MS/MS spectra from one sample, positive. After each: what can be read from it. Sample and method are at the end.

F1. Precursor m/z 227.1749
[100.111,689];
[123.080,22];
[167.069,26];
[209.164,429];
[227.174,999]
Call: The ion is C12H23N2O2+. Observed at 100 s.
Assigned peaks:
  227.174: precursor
  209.164: C12H21N2O+ (loss of H2O)
  100.111: C6H14N+

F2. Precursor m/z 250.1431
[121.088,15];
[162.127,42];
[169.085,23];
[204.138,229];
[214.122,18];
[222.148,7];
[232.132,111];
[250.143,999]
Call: The ion is C14H20NO3+. Observed at 104 s.
Assigned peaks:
  250.143: precursor
  232.132: C14H18NO2+ (loss of H2O)
  214.122: C14H16NO+ (loss of 2 H2O)
  204.138: C13H18NO+ (loss of CH2O2)
  169.085: C9H13O3+ (loss of C5H7N)
  162.127: C11H16N+ (loss of C3H4O3)

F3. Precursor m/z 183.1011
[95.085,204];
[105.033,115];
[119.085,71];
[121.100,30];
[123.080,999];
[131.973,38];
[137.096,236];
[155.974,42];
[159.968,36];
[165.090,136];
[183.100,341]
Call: C10H15O3+; most likely C10H14O3 as [M+H]+. No structure assigned. Observed at 118 s.
Assigned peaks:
  183.100: precursor
  165.090: C10H13O2+ (loss of H2O)
  137.096: C9H13O+ (loss of CH2O2)
  119.085: C9H11+ (loss of CH2O2 + H2O)
  105.033: C7H5O+ (loss of C3H10O2)
  95.085: C7H11+ (loss of C3H4O3)

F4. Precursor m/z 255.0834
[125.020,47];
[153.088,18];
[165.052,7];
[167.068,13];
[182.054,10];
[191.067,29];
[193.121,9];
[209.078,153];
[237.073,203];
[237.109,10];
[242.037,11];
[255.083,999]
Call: C10H16NaO6+; most likely C10H16O6 as [M+Na]+. No structure assigned. Observed at 125 s.
Assigned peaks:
  255.083: precursor
  237.073: C10H14NaO5+ (loss of H2O)
  209.078: C9H14NaO4+ (loss of CH2O2)
  191.067: C9H12NaO3+ (loss of CH2O2 + H2O)
  167.068: C7H12NaO3+ (loss of C3H4O3)
  153.088: C7H14NaO2+
  125.020: C4H6NaO3+

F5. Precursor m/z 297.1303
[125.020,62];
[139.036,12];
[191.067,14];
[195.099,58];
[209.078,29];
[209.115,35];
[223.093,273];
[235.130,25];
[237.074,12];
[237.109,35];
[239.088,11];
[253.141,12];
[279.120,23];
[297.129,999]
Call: C13H22NaO6+; most likely C13H22O6 as [M+Na]+. No structure assigned. Observed at 193 s.
Assigned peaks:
  297.129: precursor
  279.120: C13H20NaO5+ (loss of H2O)
  253.141: C12H22NaO4+ (loss of CO2)
  239.088: C10H16NaO5+ (loss of C3H6O)
  237.109: C11H18NaO4+ (loss of C2H4O2)
  237.074: C10H14NaO5+ (loss of C3H8O)
  235.130: C12H20NaO3+ (loss of CH2O3)
  223.093: C10H16NaO4+ (loss of C3H6O2)
  209.115: C10H18NaO3+ (loss of C3H4O3)
  209.078: C9H14NaO4+ (loss of C4H8O2)
  195.099: C9H16NaO3+
  191.067: C9H12NaO3+
  139.036: C5H8NaO3+
  125.020: C4H6NaO3+

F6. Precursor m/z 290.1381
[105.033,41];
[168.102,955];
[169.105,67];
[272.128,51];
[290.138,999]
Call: Neutral formula C16H19NO4 ([M+H]+); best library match Benzoylecgonine, SMILES CN1C2CCC1C(C(=O)O)C(OC(=O)c1ccccc1)C2. Regioisomers cannot be ruled out by MS2. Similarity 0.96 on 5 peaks. Observed at 206 s.
Assigned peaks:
  290.138: precursor
  272.128: C16H18NO3+ (loss of H2O)
  168.102: C9H14NO2+ (*C1CC2CCC(C1C(=O)O)N2C)
  105.033: C7H5O+ benzoyl

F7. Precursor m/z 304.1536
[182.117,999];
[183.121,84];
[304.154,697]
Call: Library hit: Cocaine; C17H21NO4; [M+H]+; COC(=O)C1C(OC(=O)c2ccccc2)CC2CCC1N2C. No standard was run, so an isomer is possible. Observed at 240 s.
Assigned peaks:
  304.154: precursor
  182.117: C10H16NO2+ (*C1CC2CCC(C1C(=O)OC)N2C)

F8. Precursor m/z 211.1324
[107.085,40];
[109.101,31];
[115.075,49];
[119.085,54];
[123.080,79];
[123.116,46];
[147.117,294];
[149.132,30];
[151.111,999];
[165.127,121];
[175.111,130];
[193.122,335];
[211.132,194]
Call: C12H19O3+; most likely C12H18O3 as [M+H]+. No structure assigned. Observed at 245 s.
Ranked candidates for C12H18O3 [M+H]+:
  Jasmonic acid, CCC=CCC1C(=O)CCC1CC(=O)O (18%)
  CCCc1oc(CCC(=O)O)c(C)c1C (in silico) (9%)
  other (73%)
Assigned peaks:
  211.132: precursor
  193.122: C12H17O2+ (loss of H2O)
  175.111: C12H15O+ (loss of 2 H2O)
  165.127: C11H17O+ (loss of CH2O2)
  151.111: C10H15O+ (loss of C2H4O2)
  147.117: C11H15+ (loss of CH2O2 + H2O)
  123.116: C9H15+ (loss of C3H4O3)
  119.085: C9H11+ (loss of C3H8O3)
  115.075: C6H11O2+ (loss of C6H8O)
  107.085: C8H11+

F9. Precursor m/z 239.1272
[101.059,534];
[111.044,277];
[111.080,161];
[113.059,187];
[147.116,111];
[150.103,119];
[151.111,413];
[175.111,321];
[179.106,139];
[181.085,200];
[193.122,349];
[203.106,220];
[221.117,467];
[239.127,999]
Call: The ion is C13H19O4+. Observed at 264 s.
Assigned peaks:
  239.127: precursor
  221.117: C13H17O3+ (loss of H2O)
  203.106: C13H15O2+ (loss of 2 H2O)
  193.122: C12H17O2+ (loss of CH2O2)
  181.085: C10H13O3+ (loss of C3H6O)
  179.106: C11H15O2+ (loss of C2H4O2)
  175.111: C12H15O+ (loss of CH2O2 + H2O)
  151.111: C10H15O+ (loss of C3H4O3)
  150.103: C10H14O+•
  147.116: C11H15+ (loss of C2H4O4)
  113.059: C6H9O2+
  111.080: C7H11O+
  111.044: C6H7O2+
  101.059: C5H9O2+

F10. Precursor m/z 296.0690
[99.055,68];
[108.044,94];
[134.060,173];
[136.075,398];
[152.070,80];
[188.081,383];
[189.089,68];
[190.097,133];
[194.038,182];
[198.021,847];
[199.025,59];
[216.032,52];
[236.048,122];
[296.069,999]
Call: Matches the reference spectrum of Acetyl-sulfamethoxazole. Formula C12H13N3O4S, ion [M+H]+, structure CC(=O)Nc1ccc(S(=O)(=O)Nc2cc(C)on2)cc1. Observed at 284 s.
Assigned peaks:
  296.069: precursor
  236.048: C10H10N3O2S+ (loss of C2H4O2)
  216.032: C8H10NO4S+ (loss of C4H4N2)
  198.021: C8H8NO3S+ (*S(=O)(=O)c1ccc(NC(C)=O)cc1)
  194.038: C8H8N3OS+
  190.097: C10H12N3O+
  188.081: C10H10N3O+
  152.070: C8H10NO2+
  136.075: C8H10NO+ (*c1ccc(NC(C)=O)cc1)
  134.060: C8H8NO+ (*c1ccc(NC(C)=O)cc1)

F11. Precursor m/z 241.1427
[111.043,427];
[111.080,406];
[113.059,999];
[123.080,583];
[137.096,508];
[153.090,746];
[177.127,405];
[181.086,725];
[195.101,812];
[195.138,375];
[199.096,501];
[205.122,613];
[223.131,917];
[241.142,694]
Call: C13H21O4+; most likely C13H20O4 as [M+H]+. No structure assigned. Observed at 293 s.
Assigned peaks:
  241.142: precursor
  223.131: C13H19O3+ (loss of H2O)
  205.122: C13H17O2+ (loss of 2 H2O)
  199.096: C10H15O4+ (loss of C3H6)
  195.138: C12H19O2+ (loss of CH2O2)
  195.101: C11H15O3+ (loss of C2H6O)
  181.086: C10H13O3+ (loss of C3H8O)
  177.127: C12H17O+ (loss of CH2O2 + H2O)
  153.090: C9H13O2+ (loss of C4H8O2)
  137.096: C9H13O+
  113.059: C6H9O2+
  111.080: C7H11O+
  111.043: C6H7O2+

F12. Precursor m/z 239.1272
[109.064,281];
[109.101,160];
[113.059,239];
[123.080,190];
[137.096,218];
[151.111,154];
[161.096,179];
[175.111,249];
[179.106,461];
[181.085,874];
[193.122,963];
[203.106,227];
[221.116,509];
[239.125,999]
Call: The ion is C13H19O4+. Observed at 300 s.
Assigned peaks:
  239.125: precursor
  221.116: C13H17O3+ (loss of H2O)
  203.106: C13H15O2+ (loss of 2 H2O)
  193.122: C12H17O2+ (loss of CH2O2)
  181.085: C10H13O3+ (loss of C3H6O)
  179.106: C11H15O2+ (loss of C2H4O2)
  175.111: C12H15O+ (loss of CH2O2 + H2O)
  161.096: C11H13O+ (loss of C2H6O3)
  151.111: C10H15O+ (loss of C3H4O3)
  137.096: C9H13O+
  113.059: C6H9O2+
  109.101: C8H13+
  109.064: C7H9O+

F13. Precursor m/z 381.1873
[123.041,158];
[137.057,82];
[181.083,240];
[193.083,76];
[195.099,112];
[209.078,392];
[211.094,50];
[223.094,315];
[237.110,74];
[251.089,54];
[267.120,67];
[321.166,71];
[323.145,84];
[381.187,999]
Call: C18H30NaO7+; most likely C18H30O7 as [M+Na]+. No structure assigned. Observed at 326 s.
Assigned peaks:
  381.187: precursor
  323.145: C15H24NaO6+ (loss of C3H6O)
  321.166: C16H26NaO5+ (loss of C2H4O2)
  267.120: C12H20NaO5+
  251.089: C11H16NaO5+
  223.094: C10H16NaO4+
  211.094: C9H16NaO4+
  209.078: C9H14NaO4+
  195.099: C9H16NaO3+
  193.083: C9H14NaO3+
  181.083: C8H14NaO3+
  137.057: C6H10NaO2+

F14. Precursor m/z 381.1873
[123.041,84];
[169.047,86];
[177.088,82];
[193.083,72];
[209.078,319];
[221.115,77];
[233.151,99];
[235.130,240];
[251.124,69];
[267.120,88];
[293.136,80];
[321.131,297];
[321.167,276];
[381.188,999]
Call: C18H30NaO7+; most likely C18H30O7 as [M+Na]+. No structure assigned. Observed at 352 s.
Assigned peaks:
  381.188: precursor
  321.167: C16H26NaO5+ (loss of C2H4O2)
  321.131: C15H22NaO6+ (loss of C3H8O)
  267.120: C12H20NaO5+
  251.124: C12H20NaO4+
  235.130: C12H20NaO3+
  233.151: C13H22NaO2+
  221.115: C11H18NaO3+
  209.078: C9H14NaO4+
  193.083: C9H14NaO3+
  177.088: C9H14NaO2+
  169.047: C6H10NaO4+

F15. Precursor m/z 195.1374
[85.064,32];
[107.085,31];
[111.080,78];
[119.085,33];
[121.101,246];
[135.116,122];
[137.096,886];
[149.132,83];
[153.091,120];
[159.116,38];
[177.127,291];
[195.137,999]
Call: The ion is C12H19O2+. Observed at 357 s.
Assigned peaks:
  195.137: precursor
  177.127: C12H17O+ (loss of H2O)
  159.116: C12H15+ (loss of 2 H2O)
  153.091: C9H13O2+ (loss of C3H6)
  149.132: C11H17+ (loss of CH2O2)
  137.096: C9H13O+ (loss of C3H6O)
  135.116: C10H15+ (loss of C2H4O2)
  121.101: C9H13+ (loss of C3H6O2)
  111.080: C7H11O+ (loss of C5H8O)

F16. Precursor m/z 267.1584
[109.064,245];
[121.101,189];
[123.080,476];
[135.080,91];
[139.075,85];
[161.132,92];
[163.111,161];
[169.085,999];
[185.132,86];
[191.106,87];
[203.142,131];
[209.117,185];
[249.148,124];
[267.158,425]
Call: The ion is C15H23O4+. Observed at 368 s.
Assigned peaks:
  267.158: precursor
  249.148: C15H21O3+ (loss of H2O)
  209.117: C12H17O3+ (loss of C3H6O)
  203.142: C14H19O+ (loss of CH2O2 + H2O)
  191.106: C12H15O2+ (loss of C3H8O2)
  185.132: C14H17+ (loss of CH6O4)
  169.085: C9H13O3+ (loss of C6H10O)
  163.111: C11H15O+
  161.132: C12H17+
  139.075: C8H11O2+
  135.080: C9H11O+
  121.101: C9H13+
  109.064: C7H9O+

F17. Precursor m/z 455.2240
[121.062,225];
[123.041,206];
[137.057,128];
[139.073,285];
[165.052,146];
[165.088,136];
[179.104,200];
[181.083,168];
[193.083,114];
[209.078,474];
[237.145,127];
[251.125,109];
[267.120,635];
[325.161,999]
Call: C21H36NaO9+; most likely C21H36O9 as [M+Na]+. No structure assigned. Observed at 383 s.
Assigned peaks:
  267.120: C12H20NaO5+
  251.125: C12H20NaO4+
  237.145: C12H22NaO3+
  209.078: C9H14NaO4+
  193.083: C9H14NaO3+
  181.083: C8H14NaO3+
  179.104: C9H16NaO2+
  165.088: C8H14NaO2+
  165.052: C7H10NaO3+
  139.073: C6H12NaO2+
  137.057: C6H10NaO2+
  121.062: C6H10NaO+

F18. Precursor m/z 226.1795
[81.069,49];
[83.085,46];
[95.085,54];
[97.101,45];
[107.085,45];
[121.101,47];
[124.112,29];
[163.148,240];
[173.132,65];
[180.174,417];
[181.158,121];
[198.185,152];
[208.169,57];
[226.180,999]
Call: The ion is C13H24NO2+. Observed at 385 s.
Assigned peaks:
  226.180: precursor
  208.169: C13H22NO+ (loss of H2O)
  198.185: C12H24NO+ (loss of CO)
  181.158: C12H21O+ (loss of CH3NO)
  180.174: C12H22N+ (loss of CH2O2)
  173.132: C13H17+ (loss of 2 H2O + NH3)
  163.148: C12H19+ (loss of CH5NO2)
  124.112: C8H14N+
  121.101: C9H13+
  107.085: C8H11+
  97.101: C7H13+
  95.085: C7H11+
  83.085: C6H11+
  81.069: C6H9+

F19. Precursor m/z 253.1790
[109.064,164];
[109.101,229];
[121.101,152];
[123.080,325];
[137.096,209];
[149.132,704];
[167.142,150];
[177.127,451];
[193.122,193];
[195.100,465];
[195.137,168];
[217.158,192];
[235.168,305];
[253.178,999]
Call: The ion is C15H25O3+. Observed at 448 s.
Assigned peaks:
  253.178: precursor
  235.168: C15H23O2+ (loss of H2O)
  217.158: C15H21O+ (loss of 2 H2O)
  195.137: C12H19O2+ (loss of C3H6O)
  195.100: C11H15O3+ (loss of C4H10)
  193.122: C12H17O2+ (loss of C3H8O)
  177.127: C12H17O+ (loss of C3H8O2)
  167.142: C11H19O+ (loss of C4H6O2)
  149.132: C11H17+
  137.096: C9H13O+
  121.101: C9H13+
  109.101: C8H13+
  109.064: C7H9O+

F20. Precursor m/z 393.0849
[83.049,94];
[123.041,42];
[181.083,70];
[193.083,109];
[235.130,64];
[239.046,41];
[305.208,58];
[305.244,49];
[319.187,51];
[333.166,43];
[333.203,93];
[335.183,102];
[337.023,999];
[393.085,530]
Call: Unknown. Observed at 462 s.

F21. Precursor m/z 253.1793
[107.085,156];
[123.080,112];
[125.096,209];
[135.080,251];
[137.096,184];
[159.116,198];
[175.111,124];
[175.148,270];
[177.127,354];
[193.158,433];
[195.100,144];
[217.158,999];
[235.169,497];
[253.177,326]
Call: C15H25O3+; most likely C15H24O3 as [M+H]+. No structure assigned. Observed at 469 s.
Assigned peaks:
  253.177: precursor
  235.169: C15H23O2+ (loss of H2O)
  217.158: C15H21O+ (loss of 2 H2O)
  195.100: C11H15O3+ (loss of C4H10)
  193.158: C13H21O+ (loss of C2H4O2)
  177.127: C12H17O+ (loss of C3H8O2)
  175.148: C13H19+ (loss of C2H6O3)
  175.111: C12H15O+ (loss of C3H10O2)
  159.116: C12H15+ (loss of C3H10O3)
  137.096: C9H13O+
  135.080: C9H11O+
  125.096: C8H13O+
  107.085: C8H11+

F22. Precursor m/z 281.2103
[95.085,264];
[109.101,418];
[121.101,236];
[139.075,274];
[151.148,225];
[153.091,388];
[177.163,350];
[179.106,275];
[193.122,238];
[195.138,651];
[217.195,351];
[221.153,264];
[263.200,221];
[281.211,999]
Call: The ion is C17H29O3+. Observed at 479 s.
Assigned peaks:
  281.211: precursor
  263.200: C17H27O2+ (loss of H2O)
  221.153: C14H21O2+ (loss of C3H8O)
  217.195: C16H25+ (loss of CH2O2 + H2O)
  195.138: C12H19O2+ (loss of C5H10O)
  193.122: C12H17O2+ (loss of C5H12O)
  179.106: C11H15O2+
  177.163: C13H21+
  153.091: C9H13O2+
  151.148: C11H19+
  139.075: C8H11O2+
  121.101: C9H13+
  109.101: C8H13+
  95.085: C7H11+

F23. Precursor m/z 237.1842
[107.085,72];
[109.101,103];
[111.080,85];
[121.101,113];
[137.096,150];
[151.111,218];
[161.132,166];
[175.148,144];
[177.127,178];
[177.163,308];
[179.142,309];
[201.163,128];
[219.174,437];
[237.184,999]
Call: The ion is C15H25O2+. Observed at 486 s.
Assigned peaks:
  237.184: precursor
  219.174: C15H23O+ (loss of H2O)
  201.163: C15H21+ (loss of 2 H2O)
  179.142: C12H19O+ (loss of C3H6O)
  177.163: C13H21+ (loss of C2H4O2)
  177.127: C12H17O+ (loss of C3H8O)
  175.148: C13H19+ (loss of C2H6O2)
  161.132: C12H17+ (loss of C3H8O2)
  151.111: C10H15O+ (loss of C5H10O)
  137.096: C9H13O+
  121.101: C9H13+
  111.080: C7H11O+
  109.101: C8H13+
  107.085: C8H11+

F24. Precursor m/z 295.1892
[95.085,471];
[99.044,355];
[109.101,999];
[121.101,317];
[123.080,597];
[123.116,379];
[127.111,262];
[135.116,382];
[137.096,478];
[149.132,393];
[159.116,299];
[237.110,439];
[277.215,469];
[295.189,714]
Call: The ion is C17H27O4+. Observed at 491 s.
Assigned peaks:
  295.189: precursor
  159.116: C12H15+
  149.132: C11H17+
  137.096: C9H13O+
  135.116: C10H15+
  127.111: C8H15O+
  123.116: C9H15+
  121.101: C9H13+
  109.101: C8H13+
  99.044: C5H7O2+
  95.085: C7H11+

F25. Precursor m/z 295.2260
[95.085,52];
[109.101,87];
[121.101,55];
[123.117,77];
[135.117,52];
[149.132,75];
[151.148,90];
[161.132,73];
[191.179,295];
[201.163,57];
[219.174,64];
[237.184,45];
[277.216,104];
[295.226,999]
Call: The ion is C18H31O3+. Observed at 538 s.
Assigned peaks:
  295.226: precursor
  277.216: C18H29O2+ (loss of H2O)
  237.184: C15H25O2+ (loss of C3H6O)
  219.174: C15H23O+ (loss of C3H8O2)
  201.163: C15H21+ (loss of C3H10O3)
  191.179: C14H23+
  161.132: C12H17+
  151.148: C11H19+
  149.132: C11H17+
  135.117: C10H15+
  123.117: C9H15+
  121.101: C9H13+
  109.101: C8H13+
  95.085: C7H11+

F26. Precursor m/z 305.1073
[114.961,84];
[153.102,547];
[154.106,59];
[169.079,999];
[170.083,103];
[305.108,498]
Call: diazinon, CCOP(=S)(OCC)Oc1cc(C)nc(C(C)C)n1; C12H21N2O3PS, [M+H]+. No standard was run. Observed at 558 s.
Ranked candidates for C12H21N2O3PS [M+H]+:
  diazinon, CCOP(=S)(OCC)Oc1cc(C)nc(C(C)C)n1 (93%)
  other (7%)
Assigned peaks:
  305.108: precursor
  169.079: C8H13N2S+
  114.961: H4O3PS+

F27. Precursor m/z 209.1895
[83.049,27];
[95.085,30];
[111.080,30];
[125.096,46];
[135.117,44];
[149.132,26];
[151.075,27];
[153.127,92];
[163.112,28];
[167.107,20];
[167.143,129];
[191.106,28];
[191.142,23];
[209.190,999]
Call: The ion is C14H25O+. Observed at 572 s.
Ranked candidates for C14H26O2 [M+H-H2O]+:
  2,4,7,9-Tetramethyl-5-decyne-4,7-diol, CC(C)CC(C)(O)C#CC(C)(O)CC(C)C (20%)
  other (80%)
Assigned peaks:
  209.190: precursor
  167.143: C11H19O+ (loss of C3H6)
  153.127: C10H17O+ (loss of C4H8)
  149.132: C11H17+ (loss of C3H8O)
  135.117: C10H15+ (loss of C4H10O)
  125.096: C8H13O+ (loss of C6H12)
  111.080: C7H11O+ (loss of C7H14)
  95.085: C7H11+
  83.049: C5H7O+

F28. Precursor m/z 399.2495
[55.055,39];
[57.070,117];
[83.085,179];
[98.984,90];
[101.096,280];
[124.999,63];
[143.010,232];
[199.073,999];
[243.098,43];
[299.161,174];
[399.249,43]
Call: Neutral formula C18H39O7P ([M+H]+); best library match Tri(butoxyethyl)phosphate, SMILES CCCCOCCOP(=O)(OCCOCCCC)OCCOCCCC. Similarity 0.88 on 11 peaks. Observed at 575 s.
Assigned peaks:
  399.249: precursor
  299.161: C12H28O6P+
  243.098: C8H20O6P+
  199.073: C6H16O5P+
  143.010: C2H8O5P+
  124.999: C2H6O4P+
  101.096: C6H13O+
  98.984: H4O4P+
  83.085: C6H11+
  57.070: C4H9+

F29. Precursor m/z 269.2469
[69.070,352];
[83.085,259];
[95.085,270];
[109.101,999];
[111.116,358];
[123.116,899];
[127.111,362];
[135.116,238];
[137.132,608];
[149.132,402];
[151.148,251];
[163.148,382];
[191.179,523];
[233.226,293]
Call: C17H33O2+; most likely C17H32O2 as [M+H]+. No structure assigned. Observed at 579 s.
Ranked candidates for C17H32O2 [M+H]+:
  CC(O)CC1C(C)(O)CCC2C(C)(C)CCCC21C (16%)
  other (84%)
Assigned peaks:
  233.226: C17H29+ (loss of 2 H2O)
  191.179: C14H23+ (loss of C3H10O2)
  151.148: C11H19+
  137.132: C10H17+
  135.116: C10H15+
  127.111: C8H15O+
  123.116: C9H15+
  111.116: C8H15+
  109.101: C8H13+
  95.085: C7H11+
  83.085: C6H11+
  69.070: C5H9+

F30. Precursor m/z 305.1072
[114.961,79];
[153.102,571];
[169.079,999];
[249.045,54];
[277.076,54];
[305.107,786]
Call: diazinon, CCOP(=S)(OCC)Oc1cc(C)nc(C(C)C)n1; C12H21N2O3PS, [M+H]+. No standard was run. Observed at 600 s.
Ranked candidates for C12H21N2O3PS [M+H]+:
  diazinon, CCOP(=S)(OCC)Oc1cc(C)nc(C(C)C)n1 (93%)
  other (7%)
Assigned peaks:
  305.107: precursor
  277.076: C10H18N2O3PS+ (loss of C2H4)
  249.045: C8H14N2O3PS+ (loss of C4H8)
  169.079: C8H13N2S+
  114.961: H4O3PS+

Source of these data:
Mass spectrometer: LTQ Orbitrap Elite
Run type: standard
Material: sea spray aerosol on filter
Data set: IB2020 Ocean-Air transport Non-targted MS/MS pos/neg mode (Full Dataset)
